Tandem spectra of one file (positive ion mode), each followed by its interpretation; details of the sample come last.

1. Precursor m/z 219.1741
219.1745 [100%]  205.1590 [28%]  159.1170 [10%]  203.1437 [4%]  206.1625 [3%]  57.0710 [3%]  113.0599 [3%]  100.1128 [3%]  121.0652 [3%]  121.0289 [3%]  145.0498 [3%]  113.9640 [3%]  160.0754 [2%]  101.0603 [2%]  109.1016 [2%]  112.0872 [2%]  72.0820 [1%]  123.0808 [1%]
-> The ion is C15H23O+. (p = 0.97). tR 16.2 min.
Candidates, with the chance of each: 2,6-di-tert-butyl-4-methoxyphenol, COc1cc(C(C)(C)C)c(O)c(C(C)(C)C)c1 as [M+H-H2O]+: 18% | 3,5-Di-tert-butyl-4-hydroxybenzyl alcohol, CC(C)(C)c1cc(CO)cc(C(C)(C)C)c1O as [M+H-H2O]+: 9% | 3,5-Di-tert-butylbenzaldehyde, CC(C)(C)c1cc(C=O)cc(C(C)(C)C)c1 as [M+H]+: 4% | something else: 69%

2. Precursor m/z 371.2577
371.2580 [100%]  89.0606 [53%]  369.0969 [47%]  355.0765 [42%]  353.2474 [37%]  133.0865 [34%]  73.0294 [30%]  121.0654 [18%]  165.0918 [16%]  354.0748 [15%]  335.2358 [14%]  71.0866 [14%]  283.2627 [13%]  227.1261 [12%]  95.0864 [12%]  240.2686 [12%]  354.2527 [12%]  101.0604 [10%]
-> The ion is C24H35O3+. May be an in-source fragment. (p = 0.94). tR 16.2 min.

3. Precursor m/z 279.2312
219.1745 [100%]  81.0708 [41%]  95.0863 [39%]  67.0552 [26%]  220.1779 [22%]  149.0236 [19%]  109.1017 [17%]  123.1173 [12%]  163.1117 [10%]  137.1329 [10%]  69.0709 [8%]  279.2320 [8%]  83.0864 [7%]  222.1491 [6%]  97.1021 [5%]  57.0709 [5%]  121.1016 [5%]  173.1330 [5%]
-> The ion is C18H31O2+. (p = 1.00). tR 16.3 min.

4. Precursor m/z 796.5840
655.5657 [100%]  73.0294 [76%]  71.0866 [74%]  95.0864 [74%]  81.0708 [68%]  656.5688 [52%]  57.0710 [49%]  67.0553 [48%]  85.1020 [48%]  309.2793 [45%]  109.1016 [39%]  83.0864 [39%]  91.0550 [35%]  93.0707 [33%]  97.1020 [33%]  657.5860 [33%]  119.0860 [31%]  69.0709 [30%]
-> Level 3: PE 40:4 | C45H82NO8P | [M+H]+. tR 16.3 min.

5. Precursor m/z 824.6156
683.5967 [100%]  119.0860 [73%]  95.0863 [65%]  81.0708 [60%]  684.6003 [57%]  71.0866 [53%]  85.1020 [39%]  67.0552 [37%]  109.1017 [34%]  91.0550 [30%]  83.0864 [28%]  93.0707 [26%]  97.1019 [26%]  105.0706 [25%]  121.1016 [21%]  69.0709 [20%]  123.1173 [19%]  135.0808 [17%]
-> The ion is C47H87NO8P+. Class: Glycerophospholipids. (p = 0.99). tR 16.3 min.

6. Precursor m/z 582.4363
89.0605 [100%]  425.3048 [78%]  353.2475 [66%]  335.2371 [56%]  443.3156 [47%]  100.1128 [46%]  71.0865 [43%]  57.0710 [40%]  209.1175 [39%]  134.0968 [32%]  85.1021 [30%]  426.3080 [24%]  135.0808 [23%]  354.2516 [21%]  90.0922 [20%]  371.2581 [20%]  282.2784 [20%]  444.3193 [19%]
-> The ion is C33H60NO7+. (p = 0.97). tR 16.3 min.

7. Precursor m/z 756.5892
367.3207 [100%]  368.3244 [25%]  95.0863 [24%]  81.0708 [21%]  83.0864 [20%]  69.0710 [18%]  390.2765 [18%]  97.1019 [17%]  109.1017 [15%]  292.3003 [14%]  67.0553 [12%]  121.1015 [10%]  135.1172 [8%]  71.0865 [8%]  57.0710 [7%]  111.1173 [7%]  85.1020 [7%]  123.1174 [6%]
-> Ion C43H83NO7P+, likely [M+H]+ of C43H82NO7P; structure open. Class: Glycerophospholipids. (p = 0.98). tR 16.3 min.

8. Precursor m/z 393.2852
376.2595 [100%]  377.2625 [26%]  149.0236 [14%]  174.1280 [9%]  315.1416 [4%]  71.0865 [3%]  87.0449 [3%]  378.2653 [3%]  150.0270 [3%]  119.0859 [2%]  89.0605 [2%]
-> Ion formula probably C21H37N4O3+. (p = 0.64). tR 16.4 min.
Candidates for C21H33N3O3 [M+NH4]+, with the chance of each: CC(C)(C)C(=O)Nc1cc(NC(=O)C(C)(C)C)cc(NC(=O)C(C)(C)C)c1: 25% | something else: 75%

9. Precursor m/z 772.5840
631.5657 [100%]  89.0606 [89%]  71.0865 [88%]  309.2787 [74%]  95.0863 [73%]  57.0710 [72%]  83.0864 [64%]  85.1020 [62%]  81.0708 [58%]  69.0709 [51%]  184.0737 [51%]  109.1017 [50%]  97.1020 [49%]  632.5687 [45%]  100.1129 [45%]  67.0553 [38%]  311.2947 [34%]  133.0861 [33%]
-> The ion is C43H83NO8P+. Class: Glycerophospholipids. (p = 0.92). tR 16.4 min.

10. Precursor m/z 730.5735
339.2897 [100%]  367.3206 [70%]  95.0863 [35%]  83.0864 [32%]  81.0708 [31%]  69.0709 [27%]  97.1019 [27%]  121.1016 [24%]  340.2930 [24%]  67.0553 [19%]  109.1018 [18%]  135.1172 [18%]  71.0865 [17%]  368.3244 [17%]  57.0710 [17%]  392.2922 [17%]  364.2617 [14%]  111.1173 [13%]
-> The ion is C41H81NO7P+. Class: Glycerophospholipids. (p = 1.00). tR 16.4 min.

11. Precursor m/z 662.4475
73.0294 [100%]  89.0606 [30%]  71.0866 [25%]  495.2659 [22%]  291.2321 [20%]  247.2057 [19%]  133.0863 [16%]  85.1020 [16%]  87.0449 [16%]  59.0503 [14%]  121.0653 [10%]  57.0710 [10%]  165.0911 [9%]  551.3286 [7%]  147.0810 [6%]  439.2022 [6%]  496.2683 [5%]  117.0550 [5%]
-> Ion C34H64NO11+, likely [M+NH4]+ of C34H60O11; structure open. Class: Benzene and substituted derivatives. (p = 0.98). tR 16.4 min.
Candidates for C34H60O11 [M+NH4]+, with the chance of each: CCCCCCCCCc1ccc(OCCOCCOCCOCCOCCOCCOCCOCCOCCC(=O)O)cc1: 18% | CCCCCCCCCc1ccc(OCCOCCOCCOCCOCCOCCOCCOCCOCC(=O)OC)cc1: 7% | CCCCCCCCCc1ccc(OCCOCCOCCOCCOCCOCCOCCOCCOCCOC=O)cc1 (in silico): 3% | something else: 72%

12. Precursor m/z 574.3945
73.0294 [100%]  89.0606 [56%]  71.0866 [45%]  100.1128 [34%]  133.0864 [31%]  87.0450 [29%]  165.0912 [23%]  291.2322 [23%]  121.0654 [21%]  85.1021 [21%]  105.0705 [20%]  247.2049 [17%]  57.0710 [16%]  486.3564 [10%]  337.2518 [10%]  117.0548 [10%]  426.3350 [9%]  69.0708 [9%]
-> The ion is C30H56NO9+. (p = 0.91). tR 16.4 min.

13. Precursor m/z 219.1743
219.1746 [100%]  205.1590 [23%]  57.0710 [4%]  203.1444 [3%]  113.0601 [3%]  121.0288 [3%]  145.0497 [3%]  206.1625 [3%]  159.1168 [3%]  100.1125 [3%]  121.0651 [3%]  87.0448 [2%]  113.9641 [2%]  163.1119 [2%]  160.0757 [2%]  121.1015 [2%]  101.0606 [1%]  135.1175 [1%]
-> The ion is C15H23O+. (p = 0.97). tR 16.5 min.
Candidates, with the chance of each: 2,6-di-tert-butyl-4-methoxyphenol, COc1cc(C(C)(C)C)c(O)c(C(C)(C)C)c1 as [M+H-H2O]+: 18% | 3,5-Di-tert-butyl-4-hydroxybenzyl alcohol, CC(C)(C)c1cc(CO)cc(C(C)(C)C)c1O as [M+H-H2O]+: 9% | 3,5-Di-tert-butylbenzaldehyde, CC(C)(C)c1cc(C=O)cc(C(C)(C)C)c1 as [M+H]+: 4% | something else: 69%

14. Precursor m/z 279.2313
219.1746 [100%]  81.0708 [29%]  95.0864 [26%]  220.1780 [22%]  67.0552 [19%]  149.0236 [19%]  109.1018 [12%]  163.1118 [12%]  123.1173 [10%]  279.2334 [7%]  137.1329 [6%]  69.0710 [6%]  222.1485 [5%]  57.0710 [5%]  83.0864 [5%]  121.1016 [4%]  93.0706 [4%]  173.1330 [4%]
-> The ion is C18H31O2+. (p = 1.00). tR 16.5 min.

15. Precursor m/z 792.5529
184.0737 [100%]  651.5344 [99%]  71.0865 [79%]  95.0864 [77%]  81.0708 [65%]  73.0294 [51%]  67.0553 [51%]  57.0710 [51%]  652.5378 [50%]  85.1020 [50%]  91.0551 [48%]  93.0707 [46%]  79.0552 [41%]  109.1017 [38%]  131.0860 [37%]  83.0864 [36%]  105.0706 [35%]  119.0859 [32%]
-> The ion is C45H79NO8P+. Class: Glycerophospholipids. (p = 0.99). tR 16.5 min.

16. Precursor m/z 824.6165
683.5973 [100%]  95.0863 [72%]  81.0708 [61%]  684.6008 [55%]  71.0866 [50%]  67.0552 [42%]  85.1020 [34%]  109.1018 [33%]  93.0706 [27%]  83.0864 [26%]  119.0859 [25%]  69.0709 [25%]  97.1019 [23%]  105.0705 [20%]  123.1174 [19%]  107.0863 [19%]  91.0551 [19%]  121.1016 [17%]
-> The ion is C47H87NO8P+. Class: Glycerophospholipids. (p = 0.99). tR 16.5 min.

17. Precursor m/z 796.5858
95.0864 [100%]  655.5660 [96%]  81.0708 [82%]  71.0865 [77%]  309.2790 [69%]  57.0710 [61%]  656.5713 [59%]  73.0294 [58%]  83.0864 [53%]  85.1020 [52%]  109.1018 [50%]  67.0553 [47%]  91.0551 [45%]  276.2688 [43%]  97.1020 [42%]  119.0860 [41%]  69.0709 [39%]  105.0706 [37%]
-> Level 3: PE 40:4 | C45H82NO8P | [M+H]+. tR 16.5 min.

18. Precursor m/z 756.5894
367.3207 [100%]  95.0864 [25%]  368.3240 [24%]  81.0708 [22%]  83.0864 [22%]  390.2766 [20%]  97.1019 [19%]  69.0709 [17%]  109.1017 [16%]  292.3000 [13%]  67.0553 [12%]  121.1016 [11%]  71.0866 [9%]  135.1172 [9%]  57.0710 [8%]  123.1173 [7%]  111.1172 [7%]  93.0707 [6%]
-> Ion C43H83NO7P+, likely [M+H]+ of C43H82NO7P; structure open. Class: Glycerophospholipids. (p = 0.98). tR 16.5 min.

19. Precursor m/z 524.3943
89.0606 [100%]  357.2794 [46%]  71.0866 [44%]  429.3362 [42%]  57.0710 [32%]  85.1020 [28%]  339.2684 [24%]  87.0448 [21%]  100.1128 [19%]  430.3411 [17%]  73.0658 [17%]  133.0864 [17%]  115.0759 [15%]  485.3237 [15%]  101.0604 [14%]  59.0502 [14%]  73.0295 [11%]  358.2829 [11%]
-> Ion C30H54NO6+, likely [M+NH4]+ of C30H50O6; structure open. Class: Steroids and steroid derivatives. (p = 0.91). tR 16.5 min.

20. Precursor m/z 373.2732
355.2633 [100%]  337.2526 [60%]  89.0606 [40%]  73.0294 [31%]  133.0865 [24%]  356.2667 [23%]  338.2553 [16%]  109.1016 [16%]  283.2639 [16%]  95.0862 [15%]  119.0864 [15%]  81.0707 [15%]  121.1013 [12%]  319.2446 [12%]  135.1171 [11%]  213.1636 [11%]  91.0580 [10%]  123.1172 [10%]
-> The ion is C24H37O3+. Class: Steroids and steroid derivatives. (p = 0.96). tR 16.5 min.

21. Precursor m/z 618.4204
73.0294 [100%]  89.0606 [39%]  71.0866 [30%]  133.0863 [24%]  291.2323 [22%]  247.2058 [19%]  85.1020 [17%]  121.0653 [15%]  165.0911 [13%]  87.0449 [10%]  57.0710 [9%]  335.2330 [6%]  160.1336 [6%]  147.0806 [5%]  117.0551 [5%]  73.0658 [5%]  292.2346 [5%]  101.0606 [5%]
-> Ion formula probably C32H60NO10+. (p = 0.63). tR 16.5 min.

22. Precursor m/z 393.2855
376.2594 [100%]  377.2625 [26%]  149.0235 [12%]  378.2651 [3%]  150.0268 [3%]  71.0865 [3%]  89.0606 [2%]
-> Ion formula probably C21H37N4O3+. (p = 0.64). tR 16.6 min.
Candidates for C21H33N3O3 [M+NH4]+, with the chance of each: CC(C)(C)C(=O)Nc1cc(NC(=O)C(C)(C)C)cc(NC(=O)C(C)(C)C)c1: 25% | something else: 75%

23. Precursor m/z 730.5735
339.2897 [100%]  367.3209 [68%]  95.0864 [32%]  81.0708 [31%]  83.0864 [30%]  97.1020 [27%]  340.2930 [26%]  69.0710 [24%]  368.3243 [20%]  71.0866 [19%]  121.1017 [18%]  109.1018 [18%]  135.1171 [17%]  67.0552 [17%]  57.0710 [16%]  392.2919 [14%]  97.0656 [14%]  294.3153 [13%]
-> The ion is C41H81NO7P+. Class: Glycerophospholipids. (p = 1.00). tR 16.6 min.

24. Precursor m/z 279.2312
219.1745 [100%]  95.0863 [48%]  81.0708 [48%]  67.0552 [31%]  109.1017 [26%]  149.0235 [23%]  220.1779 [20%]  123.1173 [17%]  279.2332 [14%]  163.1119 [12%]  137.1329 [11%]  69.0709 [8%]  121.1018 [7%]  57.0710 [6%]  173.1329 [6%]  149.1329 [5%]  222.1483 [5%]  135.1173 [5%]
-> The ion is C18H31O2+. (p = 1.00). tR 16.7 min.

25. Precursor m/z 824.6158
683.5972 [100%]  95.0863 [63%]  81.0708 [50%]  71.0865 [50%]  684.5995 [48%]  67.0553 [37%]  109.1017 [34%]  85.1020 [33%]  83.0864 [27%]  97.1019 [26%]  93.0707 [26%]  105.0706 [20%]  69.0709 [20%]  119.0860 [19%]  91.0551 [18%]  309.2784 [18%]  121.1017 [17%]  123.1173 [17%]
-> Lipid: PE 42:4 (C47H86NO8P, [M+H]+). Only the total of carbons and double bonds is known. tR 16.7 min.

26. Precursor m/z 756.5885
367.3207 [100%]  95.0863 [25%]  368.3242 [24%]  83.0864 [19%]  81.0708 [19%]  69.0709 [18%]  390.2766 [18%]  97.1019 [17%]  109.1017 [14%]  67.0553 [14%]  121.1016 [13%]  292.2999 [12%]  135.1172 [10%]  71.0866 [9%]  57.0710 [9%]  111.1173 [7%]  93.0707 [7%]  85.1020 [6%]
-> Ion C43H83NO7P+, likely [M+H]+ of C43H82NO7P; structure open. Class: Glycerophospholipids. (p = 0.98). tR 16.7 min.

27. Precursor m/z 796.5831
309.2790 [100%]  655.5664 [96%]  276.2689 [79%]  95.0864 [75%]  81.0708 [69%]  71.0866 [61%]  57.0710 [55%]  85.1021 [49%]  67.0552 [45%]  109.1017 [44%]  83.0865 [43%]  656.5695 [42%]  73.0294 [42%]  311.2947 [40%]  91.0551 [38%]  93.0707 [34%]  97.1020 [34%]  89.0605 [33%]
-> PE 40:4, C45H82NO8P, [M+H]+; phosphatidylethanolamine by its class-specific fragments. tR 16.7 min.

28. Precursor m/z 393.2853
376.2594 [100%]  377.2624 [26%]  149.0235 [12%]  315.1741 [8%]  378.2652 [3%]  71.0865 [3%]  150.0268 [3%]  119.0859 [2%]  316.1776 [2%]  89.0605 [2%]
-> Ion formula probably C21H37N4O3+. (p = 0.64). tR 16.7 min.
Candidates for C21H33N3O3 [M+NH4]+, with the chance of each: CC(C)(C)C(=O)Nc1cc(NC(=O)C(C)(C)C)cc(NC(=O)C(C)(C)C)c1: 25% | something else: 75%

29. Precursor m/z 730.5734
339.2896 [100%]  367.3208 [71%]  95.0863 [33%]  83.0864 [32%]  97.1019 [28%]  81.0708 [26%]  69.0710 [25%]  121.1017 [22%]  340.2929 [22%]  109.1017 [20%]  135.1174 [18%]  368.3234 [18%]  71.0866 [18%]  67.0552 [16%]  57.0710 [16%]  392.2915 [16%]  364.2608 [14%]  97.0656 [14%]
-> The ion is C41H81NO7P+. Class: Glycerophospholipids. (p = 1.00). tR 16.7 min.

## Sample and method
Species: Fusarium fujikuroi
Acquired on: Q Exactive
Sample metadata: medium: low-nitrogen ICI medium (6 mM NH4NO3); material: culture extract; treatment: conditioned medium of R. solanacearum ΔrmyA mutant (no ralsolamycin)
Title: Fusarium
Tags: Co-Culture 10% ICI 100% ICI
